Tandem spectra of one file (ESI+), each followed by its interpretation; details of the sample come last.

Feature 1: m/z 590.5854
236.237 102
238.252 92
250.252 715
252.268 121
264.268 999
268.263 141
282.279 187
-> ceramide; Cer 39:1;O2; C39H77NO3; [M+H-H2O]+. It comes off at 63.4 min.
Peak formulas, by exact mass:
  m/z 236.237 C16H30N+
  m/z 238.252 C16H32N+
  m/z 250.252 C17H32N+
  m/z 252.268 C17H34N+
  m/z 264.268 C18H34N+
  m/z 268.263 C17H34NO+
  m/z 282.279 C18H36NO+

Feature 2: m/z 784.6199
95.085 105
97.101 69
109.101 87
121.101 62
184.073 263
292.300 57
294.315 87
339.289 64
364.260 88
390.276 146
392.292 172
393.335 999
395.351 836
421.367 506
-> Composition C45H87NO7P+; not identified further. Likely class: Glycerophospholipids. It comes off at 63.9 min.
Peak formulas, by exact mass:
  m/z 95.085 C7H11+
  m/z 97.101 C7H13+
  m/z 109.101 C8H13+
  m/z 121.101 C9H13+
  m/z 184.073 C5H15NO4P+
  m/z 292.300 C20H38N+
  m/z 294.315 C20H40N+
  m/z 339.289 C21H39O3+
  m/z 364.260 C18H39NO4P+
  m/z 390.276 C20H41NO4P+
  m/z 393.335 C25H45O3+
  m/z 395.351 C25H47O3+
  m/z 421.367 C27H49O3+

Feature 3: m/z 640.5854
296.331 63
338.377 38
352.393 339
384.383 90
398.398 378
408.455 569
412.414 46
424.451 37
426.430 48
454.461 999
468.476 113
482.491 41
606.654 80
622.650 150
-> Composition C39H78NO5+; not identified further. It comes off at 64.2 min.
Peak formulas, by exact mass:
  m/z 296.331 C20H42N+
  m/z 352.393 C24H50N+
  m/z 384.383 C24H50NO2+
  m/z 398.398 C25H52NO2+
  m/z 408.455 C28H58N+
  m/z 412.414 C26H54NO2+
  m/z 426.430 C27H56NO2+
  m/z 454.461 C29H60NO2+
  m/z 468.476 C30H62NO2+
  m/z 482.491 C31H64NO2+

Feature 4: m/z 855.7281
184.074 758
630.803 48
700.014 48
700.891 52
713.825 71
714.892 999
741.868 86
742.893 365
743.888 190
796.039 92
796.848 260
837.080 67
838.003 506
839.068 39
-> Lipid: SM 45:2;O2 (C50H99N2O6P, [M+H]+). It comes off at 65.0 min.
Peak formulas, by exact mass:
  m/z 184.074 C12H10NO+

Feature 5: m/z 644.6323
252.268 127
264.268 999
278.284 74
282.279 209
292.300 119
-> Level 3: Cer 18:1;O2/25:1 | C43H83NO3 | [M+H-H2O]+. It comes off at 65.1 min.
Peak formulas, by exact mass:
  m/z 252.268 C17H34N+
  m/z 264.268 C18H34N+
  m/z 278.284 C19H36N+
  m/z 282.279 C18H36NO+
  m/z 292.300 C20H38N+

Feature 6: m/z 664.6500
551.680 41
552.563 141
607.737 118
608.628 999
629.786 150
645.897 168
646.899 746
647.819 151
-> Unknown. It comes off at 65.2 min.

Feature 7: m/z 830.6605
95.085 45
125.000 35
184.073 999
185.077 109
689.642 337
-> Composition C47H93NO8P+; not identified further. It comes off at 66.2 min.
Peak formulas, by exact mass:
  m/z 95.085 C7H11+
  m/z 184.073 C5H15NO4P+
  m/z 689.642 C45H85O4+

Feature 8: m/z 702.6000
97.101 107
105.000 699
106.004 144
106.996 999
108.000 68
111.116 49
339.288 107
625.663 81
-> Not annotated. It comes off at 66.3 min.

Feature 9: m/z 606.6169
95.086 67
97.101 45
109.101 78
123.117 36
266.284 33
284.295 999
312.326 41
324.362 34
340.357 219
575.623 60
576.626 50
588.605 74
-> C40H80NO2+; most likely C40H79NO2 as [M+H]+. No structure assigned. It comes off at 66.5 min.
Peak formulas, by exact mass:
  m/z 95.086 C7H11+
  m/z 97.101 C7H13+
  m/z 109.101 C8H13+
  m/z 284.295 C18H38NO+
  m/z 312.326 C20H42NO+
  m/z 340.357 C22H46NO+
  m/z 588.605 C40H78NO+ (loss of H2O)
Chance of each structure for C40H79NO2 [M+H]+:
  N-octadecanoyldocosanamide, CCCCCCCCCCCCCCCCCCCCCC(=O)NC(=O)CCCCCCCCCCCCCCCCC: 14%
  N-[(E,2S,3R)-3-hydroxyoctadec-4-en-2-yl]docosanamide, CCCCCCCCCCCCCC=CC(O)C(C)NC(=O)CCCCCCCCCCCCCCCCCCCCC: 6%
  CCCCCCCCCCCCCC=CCC(CO)NC(=O)CCCCCCCCCCCCCCCCCCCCC (in silico): 3%
  other: 77%

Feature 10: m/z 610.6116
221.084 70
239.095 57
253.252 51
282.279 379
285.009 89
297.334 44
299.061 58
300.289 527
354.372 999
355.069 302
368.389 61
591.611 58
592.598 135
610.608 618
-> Lipid Cer 39:0;O2 (C39H79NO3, [M+H]+); chains and positions are not fixed. It comes off at 66.5 min.
Peak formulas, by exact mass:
  m/z 253.252 C17H33O+
  m/z 282.279 C18H36NO+
  m/z 300.289 C18H38NO2+
  m/z 354.372 C23H48NO+
  m/z 368.389 C24H50NO+
  m/z 610.608 C39H80NO3+ (precursor)

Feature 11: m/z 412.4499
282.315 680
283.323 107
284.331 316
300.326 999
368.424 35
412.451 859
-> C27H58NO+; most likely C27H58NO as [M]+. No structure assigned. It comes off at 67.0 min.
Peak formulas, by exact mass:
  m/z 282.315 C19H40N+
  m/z 284.331 C19H42N+
  m/z 300.326 C19H42NO+
  m/z 412.451 C27H58NO+ (precursor)

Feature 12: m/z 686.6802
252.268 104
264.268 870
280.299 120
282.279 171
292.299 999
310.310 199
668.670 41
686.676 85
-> Fragments are those of a ceramide. Mass fits Cer 46:2;O2, C46H89NO3, as [M+H-H2O]+. It comes off at 67.3 min.
Peak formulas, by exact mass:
  m/z 252.268 C17H34N+
  m/z 264.268 C18H34N+
  m/z 280.299 C19H38N+
  m/z 282.279 C18H36NO+
  m/z 292.299 C20H38N+
  m/z 310.310 C20H40NO+
  m/z 668.670 C46H86NO+ (loss of H2O)
  m/z 686.676 C46H88NO2+ (precursor)

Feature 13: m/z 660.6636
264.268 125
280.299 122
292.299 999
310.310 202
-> Composition C44H86NO2+; not identified further. Likely class: Sphingolipids. It comes off at 67.3 min.
Peak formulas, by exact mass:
  m/z 264.268 C18H34N+
  m/z 280.299 C19H38N+
  m/z 292.299 C20H38N+
  m/z 310.310 C20H40NO+

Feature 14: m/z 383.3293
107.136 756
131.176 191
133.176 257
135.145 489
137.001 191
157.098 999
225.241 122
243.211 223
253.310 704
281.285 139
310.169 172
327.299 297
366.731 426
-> No annotation. It comes off at 68.5 min.

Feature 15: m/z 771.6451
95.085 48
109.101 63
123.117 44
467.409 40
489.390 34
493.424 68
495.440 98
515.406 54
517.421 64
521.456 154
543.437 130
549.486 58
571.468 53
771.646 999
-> Tentative composition C47H88NaO6+. It comes off at 69.0 min.
Peak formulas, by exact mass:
  m/z 95.085 C7H11+
  m/z 109.101 C8H13+
  m/z 123.117 C9H15+
  m/z 515.406 C31H56NaO4+
  m/z 517.421 C31H58NaO4+
  m/z 543.437 C33H60NaO4+
  m/z 571.468 C35H64NaO4+
  m/z 771.646 C47H88NaO6+ (precursor)

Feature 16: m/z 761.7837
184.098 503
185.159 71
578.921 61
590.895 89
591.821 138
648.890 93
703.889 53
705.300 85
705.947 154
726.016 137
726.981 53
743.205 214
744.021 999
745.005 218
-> No confident match or formula. It comes off at 70.1 min.

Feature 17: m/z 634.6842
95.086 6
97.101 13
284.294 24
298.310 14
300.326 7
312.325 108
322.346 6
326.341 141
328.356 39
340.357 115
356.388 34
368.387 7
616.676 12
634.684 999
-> Best formula C43H87NO as [M+H]+; not identified further. It comes off at 70.2 min.
Peak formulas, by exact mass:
  m/z 95.086 C7H11+
  m/z 97.101 C7H13+
  m/z 284.294 C18H38NO+
  m/z 298.310 C19H40NO+
  m/z 300.326 C19H42NO+
  m/z 312.325 C20H42NO+
  m/z 322.346 C22H44N+
  m/z 326.341 C21H44NO+
  m/z 328.356 C21H46NO+
  m/z 340.357 C22H46NO+
  m/z 356.388 C23H50NO+
  m/z 368.387 C24H50NO+
  m/z 616.676 C43H86N+ (loss of H2O)
  m/z 634.684 C43H88NO+ (precursor)

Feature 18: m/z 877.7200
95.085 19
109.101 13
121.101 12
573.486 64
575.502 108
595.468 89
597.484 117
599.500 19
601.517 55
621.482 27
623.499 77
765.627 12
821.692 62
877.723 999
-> C55H98NaO6+; most likely C55H98O6 as [M+Na]+. No structure assigned. Likely class: Glycerolipids. It comes off at 70.2 min.
Peak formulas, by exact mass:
  m/z 95.085 C7H11+
  m/z 109.101 C8H13+
  m/z 121.101 C9H13+
  m/z 621.482 C39H66NaO4+
  m/z 877.723 C55H98NaO6+ (precursor)

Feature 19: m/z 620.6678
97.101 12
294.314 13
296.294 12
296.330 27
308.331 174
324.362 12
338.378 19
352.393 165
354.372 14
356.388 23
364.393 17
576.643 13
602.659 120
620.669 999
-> C42H86NO+; most likely C42H85NO as [M+H]+. No structure assigned. It comes off at 70.4 min.
Peak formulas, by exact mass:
  m/z 97.101 C7H13+
  m/z 294.314 C20H40N+
  m/z 296.294 C19H38NO+
  m/z 296.330 C20H42N+
  m/z 308.331 C21H42N+
  m/z 324.362 C22H46N+
  m/z 338.378 C23H48N+
  m/z 352.393 C24H50N+
  m/z 354.372 C23H48NO+
  m/z 356.388 C23H50NO+
  m/z 364.393 C25H50N+
  m/z 576.643 C40H82N+ (loss of C2H4O)
  m/z 602.659 C42H84N+ (loss of H2O)
  m/z 620.669 C42H86NO+ (precursor)

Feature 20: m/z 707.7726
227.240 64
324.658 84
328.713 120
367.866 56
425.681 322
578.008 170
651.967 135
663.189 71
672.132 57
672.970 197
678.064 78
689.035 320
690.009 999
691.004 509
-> Unknown. It comes off at 71.2 min.

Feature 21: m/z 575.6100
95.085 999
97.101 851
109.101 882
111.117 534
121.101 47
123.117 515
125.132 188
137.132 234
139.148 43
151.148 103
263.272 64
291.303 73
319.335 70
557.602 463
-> C40H79O+; most likely C40H78O as [M+H]+. No structure assigned. It comes off at 72.4 min.
Peak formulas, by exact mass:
  m/z 95.085 C7H11+
  m/z 97.101 C7H13+
  m/z 109.101 C8H13+
  m/z 111.117 C8H15+
  m/z 121.101 C9H13+
  m/z 123.117 C9H15+
  m/z 125.132 C9H17+
  m/z 137.132 C10H17+
  m/z 139.148 C10H19+
  m/z 151.148 C11H19+
  m/z 263.272 C19H35+
  m/z 291.303 C21H39+
  m/z 319.335 C23H43+
  m/z 557.602 C40H77+ (loss of H2O)
Chance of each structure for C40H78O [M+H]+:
  C=C(CCCC(C)CCCC(C)CCCC(C)C)C(CO)CC=C(C)CCCC(C)CCCC(C)CCCC(C)C: 4%
  CC(=CCC(O)C=C(C)CCCC(C)CCCC(C)CCCC(C)C)CCCC(C)CCCC(C)CCCC(C)C: 4%
  CCCCCCCCC=CCCCCCCCCCCCCCCCCCCCCCCCCCCCCC(C)=O (in silico): 3%
  other: 89%

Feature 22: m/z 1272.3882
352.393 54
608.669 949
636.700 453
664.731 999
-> No confident match or formula. It comes off at 73.1 min.

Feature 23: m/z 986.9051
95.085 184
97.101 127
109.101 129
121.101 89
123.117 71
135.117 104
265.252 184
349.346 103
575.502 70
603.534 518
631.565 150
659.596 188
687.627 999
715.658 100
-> Level 3: TG 60:3 | C63H116O6 | [M+NH4]+. It comes off at 73.3 min.
Peak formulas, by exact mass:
  m/z 95.085 C7H11+
  m/z 97.101 C7H13+
  m/z 109.101 C8H13+
  m/z 121.101 C9H13+
  m/z 123.117 C9H15+
  m/z 135.117 C10H15+
  m/z 265.252 C18H33O+
  m/z 349.346 C24H45O+
  m/z 575.502 C37H67O4+
  m/z 603.534 C39H71O4+
  m/z 631.565 C41H75O4+
  m/z 659.596 C43H79O4+
  m/z 687.627 C45H83O4+
  m/z 715.658 C47H87O4+

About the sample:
Organism: Homo sapiens
MS platform: LTQ Orbitrap Velos
This injection: time: 48 h; material: primary human airway epithelial cells; method: lipidomics LC-MS/MS positive mode, HSS T3 column, LTQ Orbitrap Velos; treatment: icMERS-CoV infection
Study: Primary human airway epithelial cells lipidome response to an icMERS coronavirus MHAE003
